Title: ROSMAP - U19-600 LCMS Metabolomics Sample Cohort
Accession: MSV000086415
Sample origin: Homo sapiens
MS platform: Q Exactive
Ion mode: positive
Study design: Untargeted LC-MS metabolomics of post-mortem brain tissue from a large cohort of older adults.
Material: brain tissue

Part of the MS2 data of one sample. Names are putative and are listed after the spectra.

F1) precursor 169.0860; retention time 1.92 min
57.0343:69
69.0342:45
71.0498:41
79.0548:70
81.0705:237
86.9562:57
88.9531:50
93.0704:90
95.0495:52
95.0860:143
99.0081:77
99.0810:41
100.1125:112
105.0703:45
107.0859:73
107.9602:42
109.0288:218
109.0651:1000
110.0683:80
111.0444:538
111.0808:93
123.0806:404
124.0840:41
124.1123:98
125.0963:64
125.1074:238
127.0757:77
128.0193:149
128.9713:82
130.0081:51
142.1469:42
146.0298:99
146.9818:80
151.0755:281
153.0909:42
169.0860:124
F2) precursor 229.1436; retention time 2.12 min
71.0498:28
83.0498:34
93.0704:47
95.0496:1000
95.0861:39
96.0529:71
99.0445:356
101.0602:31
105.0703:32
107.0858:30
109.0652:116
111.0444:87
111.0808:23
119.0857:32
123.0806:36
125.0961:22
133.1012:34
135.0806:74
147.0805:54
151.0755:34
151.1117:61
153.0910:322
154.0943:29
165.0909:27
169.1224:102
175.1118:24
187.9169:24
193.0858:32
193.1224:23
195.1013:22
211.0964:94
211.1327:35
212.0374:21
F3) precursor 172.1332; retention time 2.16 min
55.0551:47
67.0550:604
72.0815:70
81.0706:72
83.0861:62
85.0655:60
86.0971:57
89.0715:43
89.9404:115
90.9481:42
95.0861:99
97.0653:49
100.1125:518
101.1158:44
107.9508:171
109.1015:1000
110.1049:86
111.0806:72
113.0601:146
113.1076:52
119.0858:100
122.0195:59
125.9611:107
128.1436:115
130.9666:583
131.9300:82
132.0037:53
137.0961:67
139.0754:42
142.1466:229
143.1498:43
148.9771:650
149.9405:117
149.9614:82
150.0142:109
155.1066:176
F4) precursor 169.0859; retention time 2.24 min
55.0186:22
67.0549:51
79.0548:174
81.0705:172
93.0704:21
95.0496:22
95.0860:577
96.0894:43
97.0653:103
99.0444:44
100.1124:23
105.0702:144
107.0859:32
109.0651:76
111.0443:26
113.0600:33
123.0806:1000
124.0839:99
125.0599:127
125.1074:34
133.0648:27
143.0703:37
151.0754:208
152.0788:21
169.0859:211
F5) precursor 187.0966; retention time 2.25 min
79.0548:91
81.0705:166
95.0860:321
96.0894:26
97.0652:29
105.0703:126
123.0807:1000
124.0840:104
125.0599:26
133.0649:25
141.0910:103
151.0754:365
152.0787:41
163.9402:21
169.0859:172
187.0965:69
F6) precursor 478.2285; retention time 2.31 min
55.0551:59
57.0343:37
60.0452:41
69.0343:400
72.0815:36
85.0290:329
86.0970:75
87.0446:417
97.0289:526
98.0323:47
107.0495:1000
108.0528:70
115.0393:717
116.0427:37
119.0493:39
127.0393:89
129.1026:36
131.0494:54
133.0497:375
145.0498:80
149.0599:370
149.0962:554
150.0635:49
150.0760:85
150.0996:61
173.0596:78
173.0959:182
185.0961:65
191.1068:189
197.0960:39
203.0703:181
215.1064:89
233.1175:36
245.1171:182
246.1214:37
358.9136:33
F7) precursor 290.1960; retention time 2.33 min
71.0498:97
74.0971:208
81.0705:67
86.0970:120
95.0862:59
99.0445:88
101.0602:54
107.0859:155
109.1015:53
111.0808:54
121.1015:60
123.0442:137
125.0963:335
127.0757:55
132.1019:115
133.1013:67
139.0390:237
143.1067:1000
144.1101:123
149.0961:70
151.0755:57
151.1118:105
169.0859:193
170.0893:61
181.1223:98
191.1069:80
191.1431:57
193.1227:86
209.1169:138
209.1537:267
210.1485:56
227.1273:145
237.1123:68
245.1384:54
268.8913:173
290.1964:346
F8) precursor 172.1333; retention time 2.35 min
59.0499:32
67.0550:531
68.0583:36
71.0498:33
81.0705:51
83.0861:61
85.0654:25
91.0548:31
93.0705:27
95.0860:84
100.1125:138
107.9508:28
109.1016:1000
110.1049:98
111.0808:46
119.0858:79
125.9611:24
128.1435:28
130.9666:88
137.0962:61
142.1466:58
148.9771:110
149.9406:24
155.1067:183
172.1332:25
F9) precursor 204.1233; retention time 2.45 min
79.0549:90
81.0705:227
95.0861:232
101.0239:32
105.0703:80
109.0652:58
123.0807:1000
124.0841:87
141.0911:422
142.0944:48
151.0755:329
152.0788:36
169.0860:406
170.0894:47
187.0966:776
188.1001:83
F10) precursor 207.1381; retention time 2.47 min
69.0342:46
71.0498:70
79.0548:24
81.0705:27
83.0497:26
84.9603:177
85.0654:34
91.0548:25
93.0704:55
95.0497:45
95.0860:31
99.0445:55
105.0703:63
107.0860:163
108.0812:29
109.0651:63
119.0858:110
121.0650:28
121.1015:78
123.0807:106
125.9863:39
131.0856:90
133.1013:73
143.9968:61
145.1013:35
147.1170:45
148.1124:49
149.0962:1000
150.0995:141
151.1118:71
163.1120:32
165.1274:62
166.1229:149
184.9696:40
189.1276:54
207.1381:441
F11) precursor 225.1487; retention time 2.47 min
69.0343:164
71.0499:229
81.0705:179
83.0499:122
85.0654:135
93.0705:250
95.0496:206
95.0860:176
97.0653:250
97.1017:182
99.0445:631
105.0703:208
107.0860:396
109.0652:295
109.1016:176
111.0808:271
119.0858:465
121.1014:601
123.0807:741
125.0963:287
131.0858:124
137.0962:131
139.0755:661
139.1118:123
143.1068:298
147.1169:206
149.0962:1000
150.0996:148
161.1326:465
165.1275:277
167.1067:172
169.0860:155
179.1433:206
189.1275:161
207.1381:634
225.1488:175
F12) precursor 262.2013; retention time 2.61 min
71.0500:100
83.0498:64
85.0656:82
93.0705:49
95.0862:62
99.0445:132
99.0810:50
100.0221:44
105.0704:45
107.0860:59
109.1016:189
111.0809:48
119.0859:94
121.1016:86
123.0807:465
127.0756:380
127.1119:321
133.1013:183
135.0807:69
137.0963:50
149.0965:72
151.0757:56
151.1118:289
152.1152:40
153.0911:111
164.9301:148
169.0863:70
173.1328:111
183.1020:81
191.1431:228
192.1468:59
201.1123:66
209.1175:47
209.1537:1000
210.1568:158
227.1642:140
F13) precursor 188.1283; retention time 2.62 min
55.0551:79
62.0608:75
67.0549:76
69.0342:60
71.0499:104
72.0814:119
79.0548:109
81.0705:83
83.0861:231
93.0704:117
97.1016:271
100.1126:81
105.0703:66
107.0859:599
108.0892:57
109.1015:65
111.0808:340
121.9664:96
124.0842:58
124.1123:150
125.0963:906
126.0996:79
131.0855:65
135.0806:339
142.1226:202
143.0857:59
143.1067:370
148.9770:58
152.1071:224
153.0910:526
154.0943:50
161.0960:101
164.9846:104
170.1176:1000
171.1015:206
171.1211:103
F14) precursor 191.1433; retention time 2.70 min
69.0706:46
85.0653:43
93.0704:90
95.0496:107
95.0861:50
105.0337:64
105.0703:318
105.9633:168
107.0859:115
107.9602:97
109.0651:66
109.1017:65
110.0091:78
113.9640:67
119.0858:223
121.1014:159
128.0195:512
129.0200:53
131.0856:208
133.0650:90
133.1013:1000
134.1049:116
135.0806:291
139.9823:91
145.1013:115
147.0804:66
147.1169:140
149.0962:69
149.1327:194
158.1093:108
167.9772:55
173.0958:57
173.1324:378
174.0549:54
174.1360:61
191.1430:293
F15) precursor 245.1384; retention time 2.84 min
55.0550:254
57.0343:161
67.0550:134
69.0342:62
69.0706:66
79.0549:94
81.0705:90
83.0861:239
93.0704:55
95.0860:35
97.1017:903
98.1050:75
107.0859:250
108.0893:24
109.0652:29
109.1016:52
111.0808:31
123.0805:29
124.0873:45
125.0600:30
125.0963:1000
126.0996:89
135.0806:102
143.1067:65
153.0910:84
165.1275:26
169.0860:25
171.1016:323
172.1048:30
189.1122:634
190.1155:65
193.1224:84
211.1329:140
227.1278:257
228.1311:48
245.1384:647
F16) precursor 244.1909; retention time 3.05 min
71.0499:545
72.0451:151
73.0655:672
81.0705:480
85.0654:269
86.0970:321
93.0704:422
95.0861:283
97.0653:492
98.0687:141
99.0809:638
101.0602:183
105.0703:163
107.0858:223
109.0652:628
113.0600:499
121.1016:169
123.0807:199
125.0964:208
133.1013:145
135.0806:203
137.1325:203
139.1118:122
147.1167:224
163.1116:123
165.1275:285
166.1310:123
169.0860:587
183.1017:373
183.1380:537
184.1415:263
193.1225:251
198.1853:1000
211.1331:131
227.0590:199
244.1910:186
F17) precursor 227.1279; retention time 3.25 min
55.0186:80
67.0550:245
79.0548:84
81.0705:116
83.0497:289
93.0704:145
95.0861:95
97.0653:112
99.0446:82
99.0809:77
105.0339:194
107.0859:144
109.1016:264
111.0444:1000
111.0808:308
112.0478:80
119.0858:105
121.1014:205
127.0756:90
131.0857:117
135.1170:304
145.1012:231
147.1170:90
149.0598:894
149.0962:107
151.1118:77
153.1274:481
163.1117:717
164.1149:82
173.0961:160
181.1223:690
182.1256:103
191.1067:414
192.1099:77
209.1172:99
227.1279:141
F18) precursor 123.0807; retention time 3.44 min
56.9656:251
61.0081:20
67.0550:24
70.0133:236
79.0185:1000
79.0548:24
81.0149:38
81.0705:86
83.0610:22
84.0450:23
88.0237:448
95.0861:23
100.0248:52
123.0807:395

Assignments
F1 (169.0860): Ion formula C9H13O3+; adduct and structure open.
F2 (229.1436): Likely formula C12H20O4 ([M+H]+, ion C12H21O4+).
F3 (172.1332): Ion formula C9H18NO2+; adduct and structure open.
F4 (169.0859): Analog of Terrein (CCCC1CC(=O)C(=O)C1=O); mass difference +14.0157, +CH2. Likely C9H12O3, observed as [M+H]+. Probably one more CH2 (methylated form or homolog); the site is not known. Treat the relationship as a lead only. Possibly an in-source product of F5.
F5 (187.0966): Ion formula C9H15O4+; adduct and structure open. Confidence 1.00.
F6 (478.2285): Ion formula C21H36NO11+; adduct and structure open. Likely class: Fatty Acyls.
F7 (290.1960): Ion formula C14H28NO5+; adduct and structure open.
F8 (172.1333): Likely formula C9H14O2 ([M+NH4]+, ion C9H18NO2+).
F9 (204.1233): Ion formula C9H18NO4+; adduct and structure open.
F10 (207.1381): Ion formula C13H19O2+; adduct and structure open. Confidence 1.00.
F11 (225.1487): Ion formula C13H21O3+; adduct and structure open. Confidence 1.00.
F12 (262.2013): Likely formula C13H24O4 ([M+NH4]+, ion C13H28NO4+). Confidence 0.96.
F13 (188.1283): Likely formula C9H17NO3 ([M+H]+, ion C9H18NO3+). Confidence 0.94.
Ranked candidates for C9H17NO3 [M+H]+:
  9-amino-9-oxononanoic acid, NC(=O)CCCCCCCC(=O)O: 0.52
  8-amino-7-oxononanoic acid, CC(N)C(=O)CCCCCC(=O)O: 0.07
  8-amino-2-methyl-8-oxooctanoic acid, CC(CCCCCC(N)=O)C(=O)O: 0.05
  not listed: 0.36
F14 (191.1433): Ion formula C13H19O+; adduct and structure open. Confidence 1.00.
F15 (245.1384): Ion formula C12H21O5+; adduct and structure open.
F16 (244.1909): Ion formula probably C13H26NO3+.
F17 (227.1279): Likely formula C12H18O4 ([M+H]+, ion C12H19O4+).
Ranked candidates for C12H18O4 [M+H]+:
  Senkyunolide N, CCCCC1OC(=O)C2=C1CCC(O)C2O: 0.15
  not listed: 0.85
F18 (123.0807): Likely formula C8H10O ([M+H]+, ion C8H11O+). Confidence 0.99.
